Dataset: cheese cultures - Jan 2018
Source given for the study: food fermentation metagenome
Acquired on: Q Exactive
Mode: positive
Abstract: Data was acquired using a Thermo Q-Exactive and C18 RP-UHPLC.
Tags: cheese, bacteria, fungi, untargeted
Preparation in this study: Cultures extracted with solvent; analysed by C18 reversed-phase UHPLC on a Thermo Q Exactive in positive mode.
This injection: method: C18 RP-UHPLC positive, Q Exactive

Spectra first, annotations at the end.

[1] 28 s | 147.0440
DOMINANT (over 25%): 147.044 [C9H7O2+ (precursor)] / 119.049 [C8H7O+ loss of CO]
INTERMEDIATE (5 to 25%): 128.951 / 120.052 / 103.054 [C8H7+ loss of CO2] / 91.054 [C7H7+ loss of C2O2]
MINOR (up to 5%): 124.015 / 97.008 / 88.968 / 55.935
[2] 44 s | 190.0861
DOMINANT (over 25%): 149.059 [C9H9O2+ loss of C2H3N] / 131.049 [C9H7O+ loss of C2H5NO] / 107.049 [C7H7O+ loss of C4H5NO] / 103.054 [C8H7+ loss of C3H5NO2]
INTERMEDIATE (5 to 25%): 190.086 [C11H12NO2+ (precursor)] / 167.977 / 166.989 / 144.081 [C10H10N+ loss of CH2O2] / 139.982 / 79.054 [C6H7+]
[3] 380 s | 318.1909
DOMINANT (over 25%): 113.060 [C6H9O2+]
INTERMEDIATE (5 to 25%): 270.279 / 55.018 [C3H3O+]
MINOR (up to 5%): 309.014 / 223.024 / 123.165 / 114.063 / 86.947 / 84.960 / 74.060
[4] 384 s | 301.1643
DOMINANT (over 25%): 113.060 [C6H9O2+] / 55.018 [C3H3O+]
INTERMEDIATE (5 to 25%): 283.284 / 282.279 / 255.919 / 254.932 / 237.908 / 236.922 / 84.960
MINOR (up to 5%): 114.063

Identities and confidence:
1 (147.0440): The ion is C9H7O2+.
2 (190.0861): The ion is C11H12NO2+.
3 (318.1909): C15H28NO6+; most likely C15H24O6 as [M+NH4]+. No structure assigned.
Possible structures for C15H24O6 [M+NH4]+ (probability): 2-[2-(2-prop-2-enoyloxypropoxy)propoxy]propyl prop-2-enoate, C=CC(=O)OCC(C)OCC(C)OCC(C)OC(=O)C=C, p=40%; C=CC(=O)OCC(C)OCC(C)OC(C)COC(=O)C=C, p=13%; C=CC(=O)OC(C)COCC(C)OCC(C)OC(=O)C=C, p=8%; C=CC(=O)OCC(C)OC(C)COCC(C)OC(=O)C=C, p=3%; 3-[3-(3-prop-2-enoyloxypropoxy)propoxy]propyl prop-2-enoate, C=CC(=O)OCCCOCCCOCCCOC(=O)C=C, p=3%; none of these, p=33%
4 (301.1643): The ion is C15H25O6+. Another ion of the same compound would help confirm this.
